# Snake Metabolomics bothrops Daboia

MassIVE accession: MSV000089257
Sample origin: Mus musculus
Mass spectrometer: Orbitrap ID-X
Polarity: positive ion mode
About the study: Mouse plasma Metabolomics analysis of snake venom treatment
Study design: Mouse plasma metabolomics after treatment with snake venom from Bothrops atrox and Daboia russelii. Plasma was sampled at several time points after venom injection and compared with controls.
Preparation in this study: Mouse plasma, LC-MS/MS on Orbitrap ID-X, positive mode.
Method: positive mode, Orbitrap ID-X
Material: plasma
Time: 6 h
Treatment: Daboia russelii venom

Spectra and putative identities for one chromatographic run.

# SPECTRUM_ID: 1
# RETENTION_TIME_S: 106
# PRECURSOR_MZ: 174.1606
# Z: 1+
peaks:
#1 58.0653 / 181 = C3H8N+
#2 70.0654 / 140 = C4H8N+
#3 84.0811 / 44 = C5H10N+
#4 86.0967 / 162 = C5H12N+
#5 103.1232 / 60 = C5H15N2+
#6 112.0759 / 54
#7 129.1025 / 999 = C6H13N2O+
$$$$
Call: Ion formula C8H20N3O+; adduct and structure open.
Ranked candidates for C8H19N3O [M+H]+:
  1-[3-(dimethylamino)propyl]-3-ethylurea, CCNC(=O)NCCCN(C)C, p=20%
  not listed, p=80%

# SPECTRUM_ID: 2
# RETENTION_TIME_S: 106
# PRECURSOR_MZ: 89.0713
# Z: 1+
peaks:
#1 53.0137 / 102
#2 67.0488 / 32
#3 72.0446 / 495 = C3H6NO+
#4 76.9899 / 34
#5 89.0712 / 999 = C3H9N2O+ (precursor)
$$$$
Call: Ion C3H9N2O+, likely [M+H]+ of C3H8N2O; structure open.
Ranked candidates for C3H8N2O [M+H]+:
  1,1-Dimethylurea, CN(C)C(N)=O, p=33%
  beta-alaninamide, NCCC(N)=O, p=12%
  1,1-diaminoprop-1-en-2-ol, CC(O)=C(N)N, p=6%
  alaninamide, CC(N)C(N)=O, p=4%
  not listed, p=45%

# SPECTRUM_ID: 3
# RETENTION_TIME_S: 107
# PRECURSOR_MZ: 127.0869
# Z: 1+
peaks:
#1 53.0388 / 53 = C4H5+
#2 55.0181 / 46 = C3H3O+
#3 56.0497 / 317 = C3H6N+
#4 57.0701 / 97 = C4H9+
#5 67.0545 / 53 = C5H7+
#6 69.0337 / 41 = C4H5O+
#7 72.0447 / 30
#8 81.0338 / 69 = C5H5O+
#9 82.0654 / 25
#10 84.0810 / 999 = C5H10N+
#11 90.9035 / 95
#12 99.0443 / 35
#13 109.0287 / 26
#14 127.0868 / 260 = C6H11N2O+ (precursor)
$$$$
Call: Ion C6H11N2O+, likely [M+H]+ of C6H10N2O; structure open.
Ranked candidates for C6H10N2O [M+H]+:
  C=CC1NC(=O)NC1C (in silico), p=14%
  4-ethyl-5,6-dihydro-1H-pyrimidin-2-one, CCC1=NC(=O)NCC1, p=10%
  5-ethyl-3,4-dihydro-1H-pyrimidin-2-one, CCC1=CNC(=O)NC1, p=6%
  5-ethyl-4-methyl-1,3-oxazol-2-amine, CCc1oc(N)nc1C, p=4%
  4-ethyl-5-methyl-1,3-oxazol-2-amine, CCc1nc(N)oc1C, p=4%
  not listed, p=62%

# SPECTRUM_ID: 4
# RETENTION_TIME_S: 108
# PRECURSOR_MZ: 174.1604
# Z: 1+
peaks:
#1 58.0653 / 175 = C3H8N+
#2 70.0654 / 129 = C4H8N+
#3 84.0810 / 74 = C5H10N+
#4 86.0967 / 163 = C5H12N+
#5 103.1232 / 44 = C5H15N2+
#6 112.0759 / 62
#7 129.1025 / 999 = C6H13N2O+
$$$$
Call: Ion formula C8H20N3O+; adduct and structure open.
Ranked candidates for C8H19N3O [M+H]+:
  1-[3-(dimethylamino)propyl]-3-ethylurea, CCNC(=O)NCCCN(C)C, p=20%
  not listed, p=80%

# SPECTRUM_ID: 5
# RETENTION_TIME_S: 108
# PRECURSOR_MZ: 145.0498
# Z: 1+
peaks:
#1 53.0387 / 241 = C4H5+
#2 55.0180 / 202 = C3H3O+
#3 56.9650 / 154
#4 57.0337 / 201 = C3H5O+
#5 69.0337 / 101 = C4H5O+
#6 71.0494 / 410 = C4H7O+
#7 80.9453 / 120
#8 81.0338 / 150 = C5H5O+
#9 83.0130 / 143 = C4H3O2+
#10 84.9599 / 617
#11 85.0287 / 245 = C4H5O2+
#12 99.0443 / 999 = C5H7O2+
#13 116.9664 / 183
#14 130.9821 / 507
$$$$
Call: Ion formula C6H9O4+; adduct and structure open.

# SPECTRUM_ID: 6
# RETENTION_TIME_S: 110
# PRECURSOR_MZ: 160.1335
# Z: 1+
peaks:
#1 55.0544 / 999 = C4H7+
#2 58.0654 / 61 = C3H8N+
#3 59.0494 / 229 = C3H7O+
#4 60.0810 / 663 = C3H10N+
#5 83.0494 / 302 = C5H7O+
#6 101.0600 / 848 = C5H9O2+
#7 160.1336 / 935 = C8H18NO2+ (precursor)
$$$$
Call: Ion formula C8H18NO2+; adduct and structure open.

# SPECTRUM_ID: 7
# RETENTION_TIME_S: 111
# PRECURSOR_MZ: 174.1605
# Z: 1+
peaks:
#1 58.0653 / 170 = C3H8N+
#2 70.0654 / 36
#3 84.0811 / 43 = C5H10N+
#4 86.0967 / 163 = C5H12N+
#5 103.1232 / 63 = C5H15N2+
#6 129.1025 / 999 = C6H13N2O+
#7 132.9590 / 32
#8 174.1603 / 30 = C8H20N3O+ (precursor)
$$$$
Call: Ion formula C8H20N3O+; adduct and structure open.
Ranked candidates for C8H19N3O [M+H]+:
  1-[3-(dimethylamino)propyl]-3-ethylurea, CCNC(=O)NCCCN(C)C, p=20%
  not listed, p=80%

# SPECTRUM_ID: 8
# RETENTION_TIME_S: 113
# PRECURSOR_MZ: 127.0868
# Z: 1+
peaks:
#1 53.0388 / 48 = C4H5+
#2 55.0181 / 37
#3 56.0497 / 303 = C3H6N+
#4 57.0701 / 88 = C4H9+
#5 67.0545 / 62 = C5H7+
#6 69.0337 / 58 = C4H5O+
#7 72.0448 / 31
#8 81.0338 / 60 = C5H5O+
#9 81.0450 / 47 = C4H5N2+
#10 84.0810 / 999 = C5H10N+
#11 90.9035 / 45
#12 99.0443 / 39
#13 116.9664 / 34
#14 127.0869 / 279 = C6H11N2O+ (precursor)
$$$$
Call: Ion C6H11N2O+, likely [M+H]+ of C6H10N2O; structure open.
Ranked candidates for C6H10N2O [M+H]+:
  C=CC1NC(=O)NC1C (in silico), p=14%
  4-ethyl-5,6-dihydro-1H-pyrimidin-2-one, CCC1=NC(=O)NCC1, p=10%
  5-ethyl-3,4-dihydro-1H-pyrimidin-2-one, CCC1=CNC(=O)NC1, p=6%
  5-ethyl-4-methyl-1,3-oxazol-2-amine, CCc1oc(N)nc1C, p=4%
  4-ethyl-5-methyl-1,3-oxazol-2-amine, CCc1nc(N)oc1C, p=4%
  not listed, p=62%

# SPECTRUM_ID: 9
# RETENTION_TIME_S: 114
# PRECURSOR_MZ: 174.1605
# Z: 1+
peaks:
#1 58.0654 / 209 = C3H8N+
#2 70.0654 / 30
#3 84.0810 / 50 = C5H10N+
#4 86.0967 / 154 = C5H12N+
#5 103.1233 / 68 = C5H15N2+
#6 114.0553 / 23
#7 129.1025 / 999 = C6H13N2O+
#8 132.9592 / 33
#9 174.1608 / 23 = C8H20N3O+ (precursor)
$$$$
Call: Ion formula C8H20N3O+; adduct and structure open.

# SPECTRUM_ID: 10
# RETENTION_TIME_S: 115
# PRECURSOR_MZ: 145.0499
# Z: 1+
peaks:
#1 53.0388 / 180 = C4H5+
#2 55.0181 / 168 = C3H3O+
#3 56.9650 / 386
#4 57.0337 / 182 = C3H5O+
#5 69.0337 / 142 = C4H5O+
#6 71.0494 / 407 = C4H7O+
#7 80.9453 / 199
#8 81.0337 / 177 = C5H5O+
#9 84.9599 / 635
#10 85.0286 / 224 = C4H5O2+
#11 99.0443 / 999 = C5H7O2+
#12 116.9664 / 342
#13 127.0389 / 145 = C6H7O3+
#14 130.9820 / 968
$$$$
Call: Ion formula C6H9O4+; adduct and structure open.

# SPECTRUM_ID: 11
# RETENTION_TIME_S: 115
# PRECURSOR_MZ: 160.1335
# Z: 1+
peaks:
#1 55.0544 / 999 = C4H7+
#2 55.9346 / 63
#3 58.0654 / 62 = C3H8N+
#4 59.0494 / 225 = C3H7O+
#5 60.0810 / 672 = C3H10N+
#6 72.9374 / 41
#7 83.0494 / 277 = C5H7O+
#8 90.9719 / 21
#9 101.0600 / 855 = C5H9O2+
#10 132.9592 / 56
#11 132.9701 / 20
#12 160.1336 / 925 = C8H18NO2+ (precursor)
$$$$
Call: Ion formula C8H18NO2+; adduct and structure open.

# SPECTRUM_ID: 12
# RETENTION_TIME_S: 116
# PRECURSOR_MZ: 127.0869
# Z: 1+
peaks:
#1 53.0388 / 43 = C4H5+
#2 55.0180 / 50 = C3H3O+
#3 56.0497 / 292 = C3H6N+
#4 57.0701 / 63 = C4H9+
#5 67.0545 / 53 = C5H7+
#6 69.0338 / 48 = C4H5O+
#7 72.0448 / 31
#8 81.0338 / 42 = C5H5O+
#9 84.0810 / 999 = C5H10N+
#10 90.9035 / 47
#11 99.0445 / 26
#12 109.0286 / 32
#13 116.9664 / 43
#14 127.0868 / 293 = C6H11N2O+ (precursor)
$$$$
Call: Ion C6H11N2O+, likely [M+H]+ of C6H10N2O; structure open.
Ranked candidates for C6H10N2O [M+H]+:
  C=CC1NC(=O)NC1C (in silico), p=14%
  4-ethyl-5,6-dihydro-1H-pyrimidin-2-one, CCC1=NC(=O)NCC1, p=10%
  5-ethyl-3,4-dihydro-1H-pyrimidin-2-one, CCC1=CNC(=O)NC1, p=6%
  5-ethyl-4-methyl-1,3-oxazol-2-amine, CCc1oc(N)nc1C, p=4%
  4-ethyl-5-methyl-1,3-oxazol-2-amine, CCc1nc(N)oc1C, p=4%
  not listed, p=62%

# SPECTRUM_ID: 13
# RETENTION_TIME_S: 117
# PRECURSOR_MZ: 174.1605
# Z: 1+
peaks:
#1 55.9346 / 28
#2 58.0653 / 197 = C3H8N+
#3 70.0654 / 24
#4 83.0129 / 34
#5 84.0810 / 31
#6 86.0967 / 160 = C5H12N+
#7 103.1232 / 60 = C5H15N2+
#8 114.0552 / 24
#9 129.1024 / 999 = C6H13N2O+
#10 132.9587 / 23
#11 174.1602 / 35 = C8H20N3O+ (precursor)
$$$$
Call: Ion formula C8H20N3O+; adduct and structure open.
Ranked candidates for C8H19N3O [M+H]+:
  1-[3-(dimethylamino)propyl]-3-ethylurea, CCNC(=O)NCCCN(C)C, p=20%
  not listed, p=80%

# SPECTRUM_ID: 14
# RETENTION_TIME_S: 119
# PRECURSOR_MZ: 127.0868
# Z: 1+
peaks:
#1 53.0388 / 104 = C4H5+
#2 55.0181 / 54 = C3H3O+
#3 56.0497 / 362 = C3H6N+
#4 57.0701 / 95 = C4H9+
#5 67.0545 / 70 = C5H7+
#6 69.0338 / 52 = C4H5O+
#7 72.0447 / 34
#8 80.9454 / 31
#9 81.0337 / 52 = C5H5O+
#10 82.0653 / 34
#11 84.0811 / 999 = C5H10N+
#12 99.0445 / 41
#13 116.9664 / 61
#14 127.0869 / 352 = C6H11N2O+ (precursor)
$$$$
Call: Ion C6H11N2O+, likely [M+H]+ of C6H10N2O; structure open.
Ranked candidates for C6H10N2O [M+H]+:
  C=CC1NC(=O)NC1C (in silico), p=14%
  4-ethyl-5,6-dihydro-1H-pyrimidin-2-one, CCC1=NC(=O)NCC1, p=10%
  5-ethyl-3,4-dihydro-1H-pyrimidin-2-one, CCC1=CNC(=O)NC1, p=6%
  5-ethyl-4-methyl-1,3-oxazol-2-amine, CCc1oc(N)nc1C, p=4%
  4-ethyl-5-methyl-1,3-oxazol-2-amine, CCc1nc(N)oc1C, p=4%
  not listed, p=62%

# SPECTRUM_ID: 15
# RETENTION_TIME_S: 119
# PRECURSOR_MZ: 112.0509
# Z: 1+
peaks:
#1 52.0183 / 51 = C3H2N+
#2 67.0293 / 87 = C3H3N2+
#3 68.0133 / 64 = C3H2NO+
#4 69.0450 / 145 = C3H5N2+
#5 94.0402 / 90 = C4H4N3+
#6 95.0242 / 611 = C4H3N2O+
#7 112.0508 / 999 = C4H6N3O+ (precursor)
$$$$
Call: Level 2: Cytosine | C4H5N3O | [M+H]+ | Nc1ccnc(=O)[nH]1 Isomers are not excluded. Compound class: Diazines.

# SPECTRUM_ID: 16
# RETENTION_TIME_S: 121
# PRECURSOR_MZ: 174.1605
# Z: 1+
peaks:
#1 58.0653 / 186 = C3H8N+
#2 68.0497 / 59 = C4H6N+
#3 70.0654 / 62 = C4H8N+
#4 84.0809 / 39
#5 86.0604 / 31
#6 86.0967 / 147 = C5H12N+
#7 103.1232 / 69 = C5H15N2+
#8 114.0552 / 524
#9 129.1025 / 999 = C6H13N2O+
#10 132.9589 / 20
#11 174.1605 / 26 = C8H20N3O+ (precursor)
$$$$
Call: Ion formula C8H20N3O+; adduct and structure open.

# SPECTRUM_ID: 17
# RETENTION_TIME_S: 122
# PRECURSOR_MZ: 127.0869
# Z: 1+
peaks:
#1 53.0388 / 68 = C4H5+
#2 55.0181 / 54 = C3H3O+
#3 56.0497 / 287 = C3H6N+
#4 57.0701 / 79 = C4H9+
#5 67.0546 / 52 = C5H7+
#6 69.0338 / 49 = C4H5O+
#7 71.0494 / 43 = C4H7O+
#8 81.0338 / 91 = C5H5O+
#9 84.0811 / 999 = C5H10N+
#10 97.0078 / 36
#11 99.0443 / 45
#12 109.0287 / 53
#13 116.9668 / 41
#14 127.0869 / 292 = C6H11N2O+ (precursor)
$$$$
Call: Ion C6H11N2O+, likely [M+H]+ of C6H10N2O; structure open.
Ranked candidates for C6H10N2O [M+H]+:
  C=CC1NC(=O)NC1C (in silico), p=14%
  4-ethyl-5,6-dihydro-1H-pyrimidin-2-one, CCC1=NC(=O)NCC1, p=10%
  5-ethyl-3,4-dihydro-1H-pyrimidin-2-one, CCC1=CNC(=O)NC1, p=6%
  5-ethyl-4-methyl-1,3-oxazol-2-amine, CCc1oc(N)nc1C, p=4%
  4-ethyl-5-methyl-1,3-oxazol-2-amine, CCc1nc(N)oc1C, p=4%
  not listed, p=62%

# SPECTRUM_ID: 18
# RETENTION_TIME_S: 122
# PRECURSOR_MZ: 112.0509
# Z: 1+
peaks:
#1 52.0184 / 48 = C3H2N+
#2 67.0293 / 73 = C3H3N2+
#3 68.0133 / 74 = C3H2NO+
#4 69.0450 / 130 = C3H5N2+
#5 71.0243 / 14 = C2H3N2O+
#6 94.0402 / 110 = C4H4N3+
#7 95.0243 / 606 = C4H3N2O+
#8 112.0508 / 999 = C4H6N3O+ (precursor)
$$$$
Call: Neutral formula C4H5N3O ([M+H]+); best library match Cytosine, SMILES Nc1ccnc(=O)[nH]1. A positional isomer or stereoisomer could give the same spectrum. Class: Diazines.

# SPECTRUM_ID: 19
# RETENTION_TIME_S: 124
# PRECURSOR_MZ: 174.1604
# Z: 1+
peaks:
#1 51.9403 / 28
#2 58.0654 / 188 = C3H8N+
#3 68.0497 / 35
#4 70.0653 / 58 = C4H8N+
#5 82.0654 / 41 = C5H8N+
#6 84.0812 / 25
#7 86.0967 / 160 = C5H12N+
#8 103.1232 / 55 = C5H15N2+
#9 114.0552 / 293
#10 128.0709 / 39
#11 129.1025 / 999 = C6H13N2O+
#12 132.9591 / 25
#13 174.1603 / 31 = C8H20N3O+ (precursor)
$$$$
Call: Ion formula C8H20N3O+; adduct and structure open.

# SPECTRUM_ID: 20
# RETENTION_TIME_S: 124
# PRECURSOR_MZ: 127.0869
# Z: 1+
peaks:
#1 53.0388 / 52 = C4H5+
#2 55.0181 / 43 = C3H3O+
#3 56.0497 / 324 = C3H6N+
#4 57.0701 / 102 = C4H9+
#5 67.0546 / 56 = C5H7+
#6 69.0338 / 56 = C4H5O+
#7 71.0495 / 27
#8 72.0447 / 41 = C3H6NO+
#9 81.0338 / 98 = C5H5O+
#10 82.0654 / 36
#11 84.0810 / 999 = C5H10N+
#12 99.0444 / 42
#13 116.9664 / 41
#14 127.0868 / 290 = C6H11N2O+ (precursor)
$$$$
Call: Ion C6H11N2O+, likely [M+H]+ of C6H10N2O; structure open.
Ranked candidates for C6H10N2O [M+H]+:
  C=CC1NC(=O)NC1C (in silico), p=14%
  4-ethyl-5,6-dihydro-1H-pyrimidin-2-one, CCC1=NC(=O)NCC1, p=10%
  5-ethyl-3,4-dihydro-1H-pyrimidin-2-one, CCC1=CNC(=O)NC1, p=6%
  5-ethyl-4-methyl-1,3-oxazol-2-amine, CCc1oc(N)nc1C, p=4%
  4-ethyl-5-methyl-1,3-oxazol-2-amine, CCc1nc(N)oc1C, p=4%
  not listed, p=62%
